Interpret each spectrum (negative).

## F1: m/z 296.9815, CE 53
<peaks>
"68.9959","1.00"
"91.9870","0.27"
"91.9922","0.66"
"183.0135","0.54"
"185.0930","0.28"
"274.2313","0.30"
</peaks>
Ion formula C5H4F6NaO6-; adduct and structure open. This ion alone may not settle the call. (p = 0.91). It comes off at 1795 s.

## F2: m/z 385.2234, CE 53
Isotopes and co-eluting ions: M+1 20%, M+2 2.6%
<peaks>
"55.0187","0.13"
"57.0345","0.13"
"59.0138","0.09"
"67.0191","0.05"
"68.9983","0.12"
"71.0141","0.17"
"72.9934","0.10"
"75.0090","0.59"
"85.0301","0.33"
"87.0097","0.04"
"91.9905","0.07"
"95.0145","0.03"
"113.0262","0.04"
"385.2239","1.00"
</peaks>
Tentative composition C20H33O7-. (p = 0.67). It comes off at 94 s.
Fragment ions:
  55.0187: C3H3O-
  57.0345: C3H5O-
  59.0138: C2H3O2-
  67.0191: C4H3O-
  68.9983: C3HO2-
  71.0141: C3H3O2-
  72.9934: C2HO3-
  75.0090: C2H3O3-
  85.0301: C4H5O2-
  87.0097: C3H3O3-
  95.0145: C5H3O2-
  385.2239: C20H33O7- (precursor)

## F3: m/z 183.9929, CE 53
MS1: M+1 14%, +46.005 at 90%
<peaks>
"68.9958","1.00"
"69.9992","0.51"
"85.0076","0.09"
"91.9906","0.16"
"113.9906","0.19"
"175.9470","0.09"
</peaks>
No annotation. It comes off at 665 s.

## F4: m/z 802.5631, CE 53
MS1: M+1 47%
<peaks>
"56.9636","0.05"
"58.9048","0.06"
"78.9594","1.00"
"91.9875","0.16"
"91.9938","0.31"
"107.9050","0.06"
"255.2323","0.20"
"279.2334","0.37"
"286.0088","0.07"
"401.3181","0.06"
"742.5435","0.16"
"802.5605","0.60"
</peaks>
[M+HCOO]- of PC 16:0_18:2, C42H80NO8P (rule-based lipid annotation). It comes off at 492 s.
Fragment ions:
  78.9594: O3P-
  255.2323: C16H31O2-
  279.2334: C18H31O2-
  802.5605: C43H81NO10P- (precursor)

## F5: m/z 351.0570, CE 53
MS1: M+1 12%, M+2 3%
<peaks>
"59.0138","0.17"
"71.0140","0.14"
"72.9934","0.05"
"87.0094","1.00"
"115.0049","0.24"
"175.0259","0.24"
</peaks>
Ion formula C12H15O12-; adduct and structure open. (p = 1.00). It comes off at 465 s.
Fragment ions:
  59.0138: C2H3O2-
  71.0140: C3H3O2-
  72.9934: C2HO3-
  87.0094: C3H3O3-
  175.0259: C6H7O6-

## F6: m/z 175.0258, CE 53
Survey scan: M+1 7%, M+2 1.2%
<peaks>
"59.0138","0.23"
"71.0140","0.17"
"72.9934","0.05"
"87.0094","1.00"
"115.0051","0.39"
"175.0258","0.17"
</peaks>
Ion formula C6H7O6-; adduct and structure open. (p = 0.90). It comes off at 468 s.
Fragment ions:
  59.0138: C2H3O2-
  71.0140: C3H3O2-
  72.9934: C2HO3-
  87.0094: C3H3O3-
  175.0258: C6H7O6- (precursor)

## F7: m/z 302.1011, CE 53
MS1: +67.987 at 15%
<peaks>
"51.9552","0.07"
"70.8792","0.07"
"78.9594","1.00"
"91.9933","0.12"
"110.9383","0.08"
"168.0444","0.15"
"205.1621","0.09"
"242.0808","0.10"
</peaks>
C9H21NO8P-; most likely C7H18NO6P as [M+CH3COO]-. No structure assigned. Class: Organic phosphoric acids and derivatives. This ion alone may not settle the call. (p = 0.92). It comes off at 801 s.
Fragment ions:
  78.9594: O3P-
  242.0808: C7H17NO6P-

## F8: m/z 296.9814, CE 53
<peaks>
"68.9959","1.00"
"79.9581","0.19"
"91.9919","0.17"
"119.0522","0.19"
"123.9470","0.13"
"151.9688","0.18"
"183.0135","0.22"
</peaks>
Ion formula C5H4F6NaO6-; adduct and structure open. This ion alone may not settle the call. (p = 0.90). It comes off at 1934 s.

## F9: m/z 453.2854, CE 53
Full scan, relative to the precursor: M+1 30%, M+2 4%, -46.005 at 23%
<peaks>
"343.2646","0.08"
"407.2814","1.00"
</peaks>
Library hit: cholic acid; C24H40O5; [M+HCOO]-; CC(CCC(=O)O)C1CCC2C3C(O)CC4CC(O)CCC4(C)C3CC(O)C12C. It comes off at 92 s.
Fragment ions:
  343.2646: C23H35O2-
  407.2814: C24H39O5-

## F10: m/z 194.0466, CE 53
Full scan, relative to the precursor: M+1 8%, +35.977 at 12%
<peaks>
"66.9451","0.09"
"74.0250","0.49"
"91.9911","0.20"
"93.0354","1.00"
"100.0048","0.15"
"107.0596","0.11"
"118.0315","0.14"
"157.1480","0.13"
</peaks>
C9H9NO4, seen as [M-H]-; assigned to 4-Hydroxyhippuric acid, O=C(O)CNC(=O)c1ccc(O)cc1. (p = 0.91). It comes off at 202 s.
Fragment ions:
  74.0250: C2H4NO2- glycinate
  93.0354: C6H5O- from *c1ccc(O)cc1
  100.0048: C3H2NO3-
Ranked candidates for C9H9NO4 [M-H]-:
  4-Hydroxyhippuric acid, O=C(O)CNC(=O)c1ccc(O)cc1 91%
  not listed 9%

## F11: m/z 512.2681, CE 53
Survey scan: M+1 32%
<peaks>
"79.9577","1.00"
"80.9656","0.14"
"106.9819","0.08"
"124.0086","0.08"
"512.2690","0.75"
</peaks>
C26H42NO7S-; most likely C26H43NO7S as [M-H]-. No structure assigned. (p = 0.99). It comes off at 107 s.
Fragment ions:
  80.9656: HO3S-
  106.9819: C2H3O3S-
  512.2690: C26H42NO7S- (precursor)
Ranked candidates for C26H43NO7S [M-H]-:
  CC(C=CC(=O)NCCS(=O)(=O)O)C1CCC2C3C(O)C(O)C4CC(O)CCC4(C)C3CCC12C 9%
  CC(CCC(=O)NCCS(=O)(=O)O)C1CCC2C3C(O)C=C4CC(O)CCC4(C)C3CC(O)C12C (in silico) 4%
  not listed 87%

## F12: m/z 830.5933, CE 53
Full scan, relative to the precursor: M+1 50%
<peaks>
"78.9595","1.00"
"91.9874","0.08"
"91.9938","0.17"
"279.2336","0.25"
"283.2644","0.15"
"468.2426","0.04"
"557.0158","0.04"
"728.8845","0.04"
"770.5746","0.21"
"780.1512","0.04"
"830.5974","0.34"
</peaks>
[M+HCOO]- of PC 18:0_18:2, C44H84NO8P (rule-based lipid annotation). It comes off at 491 s.
Fragment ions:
  78.9595: O3P-
  279.2336: C18H31O2-
  283.2644: C18H35O2-
  830.5974: C45H85NO10P- (precursor)

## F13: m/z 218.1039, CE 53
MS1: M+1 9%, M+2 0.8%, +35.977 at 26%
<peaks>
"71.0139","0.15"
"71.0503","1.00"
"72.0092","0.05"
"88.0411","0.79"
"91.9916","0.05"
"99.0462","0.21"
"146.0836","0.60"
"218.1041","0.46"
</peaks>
Putatively pantothenic acid (C9H17NO5, [M-H]-): CC(C)(CO)C(O)C(=O)NCCC(=O)O. It comes off at 101 s.
Fragment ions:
  71.0139: C3H3O2-
  71.0503: C4H7O- from *C(C)(C)CO
  72.0092: C2H2NO2-
  88.0411: C3H6NO2-
  99.0462: C5H7O2-
  218.1041: C9H16NO5- (precursor)

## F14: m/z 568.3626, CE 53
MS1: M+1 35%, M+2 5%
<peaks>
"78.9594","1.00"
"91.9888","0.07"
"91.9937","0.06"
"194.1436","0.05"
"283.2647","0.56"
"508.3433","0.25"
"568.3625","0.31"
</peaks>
lysophosphatidylcholine; LPC 18:0; C26H54NO7P; [M+HCOO]-. It comes off at 540 s.
Fragment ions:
  78.9594: O3P-
  283.2647: C18H35O2-
  568.3625: C27H55NO9P- (precursor)

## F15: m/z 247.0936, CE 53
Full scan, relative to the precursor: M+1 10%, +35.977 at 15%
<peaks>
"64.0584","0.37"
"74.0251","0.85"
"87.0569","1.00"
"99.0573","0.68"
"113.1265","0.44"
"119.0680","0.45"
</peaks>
Ion formula C9H15N2O6-; adduct and structure open. (p = 0.90). It comes off at 372 s.
Fragment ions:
  74.0251: C2H4NO2-
  87.0569: C3H7N2O-
  99.0573: C4H7N2O-

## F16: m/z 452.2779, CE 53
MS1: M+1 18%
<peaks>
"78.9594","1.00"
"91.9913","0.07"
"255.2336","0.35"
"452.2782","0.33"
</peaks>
[M-H]- of LPE 16:0, C21H44NO7P (rule-based lipid annotation). Branching and the place of the chain on the backbone are not determined. It comes off at 469 s.
Fragment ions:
  78.9594: O3P-
  255.2336: C16H31O2-
  452.2782: C21H43NO7P- (precursor)

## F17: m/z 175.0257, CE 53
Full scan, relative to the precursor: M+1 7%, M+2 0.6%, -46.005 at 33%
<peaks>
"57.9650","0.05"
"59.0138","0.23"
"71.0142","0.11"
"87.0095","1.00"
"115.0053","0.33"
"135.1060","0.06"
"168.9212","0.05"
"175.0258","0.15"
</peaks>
Ion formula C6H7O6-; adduct and structure open. (p = 0.90). It comes off at 445 s.
Fragment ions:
  59.0138: C2H3O2-
  71.0142: C3H3O2-
  87.0095: C3H3O3-
  175.0258: C6H7O6- (precursor)

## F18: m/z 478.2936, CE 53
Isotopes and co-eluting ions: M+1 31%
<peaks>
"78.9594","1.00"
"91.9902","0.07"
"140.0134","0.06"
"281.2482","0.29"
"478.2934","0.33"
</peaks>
[M-H]- of LPE 18:1, C23H46NO7P (rule-based lipid annotation). It comes off at 469 s.
Fragment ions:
  78.9594: O3P-
  281.2482: C18H33O2-
  478.2934: C23H45NO7P- (precursor)

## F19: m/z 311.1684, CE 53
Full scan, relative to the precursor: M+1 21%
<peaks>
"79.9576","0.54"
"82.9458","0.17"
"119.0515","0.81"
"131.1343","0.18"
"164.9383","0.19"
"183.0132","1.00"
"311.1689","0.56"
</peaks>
C17H27O3S-; most likely C17H28O3S as [M-H]-. No structure assigned. (p = 0.97). It comes off at 1941 s.
Fragment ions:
  183.0132: C8H7O3S-
  311.1689: C17H27O3S- (precursor)
Ranked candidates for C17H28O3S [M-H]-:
  C11-LAS, CCCCCCC(CCCC)c1ccc(S(=O)(=O)O)cc1 11%
  4-undecan-3-ylbenzenesulfonic acid, CCCCCCCCC(CC)c1ccc(S(=O)(=O)O)cc1 7%
  4-undecan-6-ylbenzenesulfonic acid, CCCCCC(CCCCC)c1ccc(S(=O)(=O)O)cc1 5%
  4-undecan-4-ylbenzenesulfonic acid, CCCCCCCC(CCC)c1ccc(S(=O)(=O)O)cc1 (in silico) 5%
  not listed 72%

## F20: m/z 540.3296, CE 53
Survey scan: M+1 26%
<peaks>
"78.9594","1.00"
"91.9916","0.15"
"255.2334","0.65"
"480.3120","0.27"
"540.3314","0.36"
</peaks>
Fragments are those of a lysophosphatidylcholine. Mass fits LPC 16:0, C24H50NO7P, as [M+HCOO]-. It comes off at 543 s.
Fragment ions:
  78.9594: O3P-
  255.2334: C16H31O2-
  540.3314: C25H51NO9P- (precursor)

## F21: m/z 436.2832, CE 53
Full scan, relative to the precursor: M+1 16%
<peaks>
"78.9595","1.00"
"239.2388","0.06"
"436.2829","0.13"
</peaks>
C21H43NO6P-; most likely C21H44NO6P as [M-H]-. No structure assigned. (p = 1.00). It comes off at 459 s.
Fragment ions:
  78.9595: O3P-
  239.2388: C16H31O-
  436.2829: C21H43NO6P- (precursor)

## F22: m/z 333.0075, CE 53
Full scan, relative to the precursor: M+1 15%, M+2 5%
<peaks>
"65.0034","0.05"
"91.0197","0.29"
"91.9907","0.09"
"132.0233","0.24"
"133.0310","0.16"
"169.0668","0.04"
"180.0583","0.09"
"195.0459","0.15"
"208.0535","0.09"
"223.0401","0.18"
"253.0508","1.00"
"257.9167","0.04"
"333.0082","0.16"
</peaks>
C15H9O7S-; most likely C15H10O7S as [M-H]-. No structure assigned. (p = 0.98). It comes off at 104 s.
Fragment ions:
  65.0034: C4HO-
  169.0668: C12H9O-
  195.0459: C13H7O2-
  253.0508: C15H9O4-
  333.0082: C15H9O7S- (precursor)
Ranked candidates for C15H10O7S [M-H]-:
  [3-(4-hydroxyphenyl)-4-oxochromen-7-yl] hydrogen sulfate, O=c1c(-c2ccc(O)cc2)coc2cc(OS(=O)(=O)O)ccc12 6%
  Daidzein 4'-sulfate, O=c1c(-c2ccc(OS(=O)(=O)O)cc2)coc2cc(O)ccc12 6%
  not listed 88%

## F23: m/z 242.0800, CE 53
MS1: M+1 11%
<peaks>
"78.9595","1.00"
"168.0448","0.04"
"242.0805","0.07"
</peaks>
C7H17NO6P-; most likely C7H18NO6P as [M-H]-. No structure assigned. Class: Organic phosphoric acids and derivatives. (p = 0.99). It comes off at 804 s.
Fragment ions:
  78.9595: O3P-
  242.0805: C7H17NO6P- (precursor)
Ranked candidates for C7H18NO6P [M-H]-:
  CN(C)CCOP(=O)(O)OCC(O)CO 30%
  not listed 70%

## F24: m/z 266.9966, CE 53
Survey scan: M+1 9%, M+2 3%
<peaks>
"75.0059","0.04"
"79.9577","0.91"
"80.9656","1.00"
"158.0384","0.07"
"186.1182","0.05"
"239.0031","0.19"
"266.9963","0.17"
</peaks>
C11H7O6S-; most likely C11H8O6S as [M-H]-. No structure assigned. (p = 0.99). It comes off at 85 s.
Fragment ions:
  80.9656: HO3S-
  239.0031: C10H7O5S-
  266.9963: C11H7O6S- (precursor)

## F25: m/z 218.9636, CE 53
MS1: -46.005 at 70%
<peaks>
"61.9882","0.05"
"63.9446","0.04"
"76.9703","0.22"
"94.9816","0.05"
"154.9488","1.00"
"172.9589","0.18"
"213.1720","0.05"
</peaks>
Ion formula C3H7O7S2-; adduct and structure open. This ion alone may not settle the call. (p = 0.91). It comes off at 666 s.
Fragment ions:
  76.9703: CHO2S-
  94.9816: CH3O3S-
  154.9488: C2H3O4S2-
  172.9589: C2H5O5S2-

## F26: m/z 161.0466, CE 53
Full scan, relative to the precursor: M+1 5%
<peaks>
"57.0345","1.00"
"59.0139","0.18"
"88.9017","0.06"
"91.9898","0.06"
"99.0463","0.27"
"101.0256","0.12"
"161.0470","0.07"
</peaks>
Ion formula C6H9O5-; adduct and structure open. (p = 0.91). It comes off at 130 s.
Fragment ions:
  57.0345: C3H5O-
  59.0139: C2H3O2-
  161.0470: C6H9O5- (precursor)

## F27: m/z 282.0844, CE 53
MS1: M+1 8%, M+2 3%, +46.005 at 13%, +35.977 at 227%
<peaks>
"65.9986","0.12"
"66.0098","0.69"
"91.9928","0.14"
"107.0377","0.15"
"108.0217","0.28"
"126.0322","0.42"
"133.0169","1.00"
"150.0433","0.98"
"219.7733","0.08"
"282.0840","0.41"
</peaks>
Level 2: Guanosine | C10H13N5O5 | [M-H]- | O=c1nc(N)[nH]c2c1ncn2C1OC(CO)C(O)C1O. It comes off at 534 s.
Fragment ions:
  65.9986: C3NO-
  107.0377: C6H5NO-•
  108.0217: C6H4O2-•
  126.0322: C6H6O3-•
  282.0840: C10H12N5O5- (precursor)

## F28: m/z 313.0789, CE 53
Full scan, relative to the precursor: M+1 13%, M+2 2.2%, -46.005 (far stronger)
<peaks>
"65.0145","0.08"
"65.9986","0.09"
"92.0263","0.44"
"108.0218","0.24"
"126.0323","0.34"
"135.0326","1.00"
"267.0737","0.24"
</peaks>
Ion formula C11H13N4O7-; adduct and structure open. (p = 1.00). It comes off at 443 s.
Fragment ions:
  65.0145: C3HN2-
  65.9986: C3NO-
  92.0263: C4H2N3-
  108.0218: C6H4O2-•
  126.0323: C6H6O3-•
  135.0326: C7H5NO2-•
  267.0737: C10H11N4O5-

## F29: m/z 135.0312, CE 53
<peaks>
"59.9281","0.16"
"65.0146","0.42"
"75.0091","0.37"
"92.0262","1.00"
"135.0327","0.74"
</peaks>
Ion formula C5H3N4O-; adduct and structure open. (p = 1.00). It comes off at 609 s.
Fragment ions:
  65.0146: C3HN2-
  92.0262: C4H2N3-
  135.0327: C5H3N4O- (precursor)

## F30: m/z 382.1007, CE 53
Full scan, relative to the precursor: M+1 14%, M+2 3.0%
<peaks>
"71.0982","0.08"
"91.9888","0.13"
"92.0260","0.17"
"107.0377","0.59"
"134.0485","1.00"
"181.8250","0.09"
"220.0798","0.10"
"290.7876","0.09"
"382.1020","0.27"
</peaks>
Ion formula C14H16N5O8-; adduct and structure open. (p = 1.00). It comes off at 485 s.
Fragment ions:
  92.0260: C4H2N3-
  107.0377: C6H5NO-•
  134.0485: C7H6N2O-•
  382.1020: C14H16N5O8- (precursor)
Ranked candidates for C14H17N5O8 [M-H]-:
  S-N6-succinyladenosine, O=C(O)CC(Nc1ncnc2c1ncn2C1OC(CO)C(O)C1O)C(=O)O 37%
  not listed 63%

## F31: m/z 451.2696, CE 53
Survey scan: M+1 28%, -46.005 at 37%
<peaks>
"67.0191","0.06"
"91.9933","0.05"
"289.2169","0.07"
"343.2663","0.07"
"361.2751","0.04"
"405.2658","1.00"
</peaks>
Ion formula C25H39O7-; adduct and structure open. (p = 1.00). It comes off at 88 s.
Fragment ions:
  67.0191: C4H3O-
  289.2169: C19H29O2-
  361.2751: C23H37O3-
  405.2658: C24H37O5-

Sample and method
Mass spectrometer: Thermo Q Exactive Orbitrap
Preparation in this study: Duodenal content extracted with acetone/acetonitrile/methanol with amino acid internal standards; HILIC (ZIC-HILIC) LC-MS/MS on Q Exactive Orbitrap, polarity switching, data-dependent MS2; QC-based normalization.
Run type: pooled QC
This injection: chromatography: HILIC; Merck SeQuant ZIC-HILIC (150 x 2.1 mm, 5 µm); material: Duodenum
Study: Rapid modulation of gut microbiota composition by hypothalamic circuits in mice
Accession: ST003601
